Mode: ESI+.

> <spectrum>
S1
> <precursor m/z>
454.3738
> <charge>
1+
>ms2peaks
(50.014 | 16)
(57.070 | 46) (C4H9+)
(71.086 | 78) (C5H11+)
(83.086 | 28) (C6H11+)
(85.101 | 100) (C6H13+)
(88.112 | 41)
(89.060 | 49) (C4H9O2+)
(133.085 | 83) (C6H13O3+)
(239.149 | 32) (C10H23O6+)
(241.276 | 17)
ID: Ion formula C23H52NO7+; adduct and structure open. Retention time: 140 s. Collision energy 30.

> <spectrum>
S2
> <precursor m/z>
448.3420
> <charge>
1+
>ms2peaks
(60.081 | 21) (C3H10N+)
(85.028 | 55) (C4H5O2+)
(88.112 | 100) (C5H14N+)
(95.085 | 20) (C7H11+)
(97.065 | 25) (C6H9O+)
(99.044 | 24) (C5H7O2+)
(116.008 | 17)
(169.086 | 24) (C9H13O3+)
(300.775 | 19)
(448.341 | 74) (precursor)
ID: Ion formula C27H46NO4+; adduct and structure open. Retention time: 140 s. Collision energy 30.

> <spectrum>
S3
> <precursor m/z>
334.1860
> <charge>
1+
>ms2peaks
(97.065 | 100) (C6H9O+)
(99.044 | 29) (C5H7O2+)
(101.059 | 52) (C5H9O2+)
(109.064 | 25) (C7H9O+)
(111.080 | 29) (C7H11O+)
(113.059 | 65) (C6H9O2+)
(115.075 | 35) (C6H11O2+)
(123.080 | 22) (C8H11O+)
(131.070 | 32) (C6H11O3+)
(169.086 | 23) (C9H13O3+ loss of C6H15NO4)
ID: Ion formula C15H28NO7+; adduct and structure open. Retention time: 141 s. Collision energy 30.

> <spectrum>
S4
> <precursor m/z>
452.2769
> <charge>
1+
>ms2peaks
(78.083 | 12)
(97.064 | 12) (C6H9O+)
(184.074 | 12)
(311.258 | 100) (C19H35O3+ loss of C2H8NO4P)
(390.418 | 11)
ID: Ion formula C21H43NO7P+; adduct and structure open. Retention time: 141 s. Collision energy 30.

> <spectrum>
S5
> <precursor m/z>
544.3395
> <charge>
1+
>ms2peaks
(60.081 | 1)
(86.096 | 7) (C5H12N+)
(104.107 | 65) (C5H14NO+)
(125.000 | 2)
(184.073 | 100) (C5H15NO4P+)
(258.110 | 2)
(526.329 | 8) (C28H49NO6P+ loss of H2O)
(544.339 | 17) (precursor)
ID: [M+H]+ of LPC 20:4, C28H50NO7P (rule-based lipid annotation). Retention time: 143 s. Collision energy 30.

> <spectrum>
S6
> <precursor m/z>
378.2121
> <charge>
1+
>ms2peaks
(57.033 | 64) (C3H5O+)
(71.049 | 32) (C4H7O+)
(97.065 | 100) (C6H9O+)
(99.044 | 66) (C5H7O2+)
(101.059 | 38) (C5H9O2+)
(113.060 | 54) (C6H9O2+)
(123.080 | 37) (C8H11O+)
(199.097 | 30) (C10H15O4+ loss of C7H17NO4)
(285.892 | 28)
(314.884 | 31)
ID: Ion formula C17H32NO8+; adduct and structure open. Retention time: 143 s. Collision energy 30.

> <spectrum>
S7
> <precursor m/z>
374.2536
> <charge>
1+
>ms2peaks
(88.112 | 100) (C5H14N+)
(95.005 | 60)
(109.064 | 70) (C7H9O+)
(169.086 | 71) (C9H13O3+)
(349.793 | 59)
ID: Ion formula C19H36NO6+; adduct and structure open. Retention time: 144 s. Collision energy 30.

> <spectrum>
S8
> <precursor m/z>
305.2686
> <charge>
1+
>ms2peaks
(57.070 | 79) (C4H9+)
(61.048 | 31)
(71.086 | 100) (C5H11+)
(83.085 | 49) (C6H11+)
(85.101 | 67) (C6H13+)
(99.880 | 34)
(268.099 | 33)
ID: C17H37O4+; most likely C17H36O4 as [M+H]+. No structure assigned. Retention time: 144 s. Collision energy 30.

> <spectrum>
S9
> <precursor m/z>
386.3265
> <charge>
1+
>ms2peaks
(85.028 | 45) (C4H5O2+)
(88.112 | 100) (C5H14N+)
(102.128 | 56) (C6H16N+)
(386.332 | 45)
ID: Ion formula C22H44NO4+; adduct and structure open. Retention time: 145 s. Collision energy 30.

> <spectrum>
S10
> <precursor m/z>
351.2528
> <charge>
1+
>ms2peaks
(95.086 | 74) (C7H11+)
(123.117 | 100) (C9H15+)
(137.132 | 68) (C10H17+)
(151.147 | 72) (C11H19+)
(183.137 | 70) (C11H19O2+ loss of C10H16O2)
(197.154 | 72) (C12H21O2+ loss of C9H14O2)
ID: Ion formula C21H35O4+; adduct and structure open. Retention time: 145 s. Collision energy 30.

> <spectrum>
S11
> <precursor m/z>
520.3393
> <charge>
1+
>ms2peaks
(60.081 | 1)
(86.096 | 6) (C5H12N+)
(104.107 | 65) (C5H14NO+)
(125.000 | 2)
(184.073 | 100) (C5H15NO4P+)
(185.076 | 1)
(258.110 | 2)
(337.274 | 2)
(502.329 | 9) (C26H49NO6P+ loss of H2O)
(520.339 | 21) (precursor)
ID: LPC 18:2, C26H50NO7P, [M+H]+; lysophosphatidylcholine by its class-specific fragments. Retention time: 146 s. Collision energy 30.

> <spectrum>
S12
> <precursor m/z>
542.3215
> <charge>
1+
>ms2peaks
(85.101 | 6) (C6H13+)
(86.096 | 11) (C5H12N+)
(89.060 | 10)
(104.107 | 76) (C5H14NO+)
(133.086 | 6)
(146.982 | 17) (C2H5NaO4P+)
(184.074 | 5)
(337.276 | 6)
(483.248 | 100) (C23H41NaO7P+ loss of C3H9N)
(542.323 | 13) (precursor)
ID: C26H50NNaO7P+; most likely C26H50NO7P as [M+Na]+. No structure assigned. Likely class: Glycerophospholipids. Retention time: 146 s. Collision energy 30.

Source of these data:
Sample origin: Caenorhabditis elegans
MS platform: Thermo Orbitrap ID-X Tribrid
Study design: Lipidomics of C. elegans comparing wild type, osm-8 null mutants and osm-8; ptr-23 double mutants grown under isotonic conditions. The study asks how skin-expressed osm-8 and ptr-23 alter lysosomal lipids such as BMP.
Run details: method: positive mode lipidomics, C18; material: whole worms (day 1 adults); medium: NGM plates with OP50, 51 mM NaCl; time: day 1 adult; genotype: wild type
Data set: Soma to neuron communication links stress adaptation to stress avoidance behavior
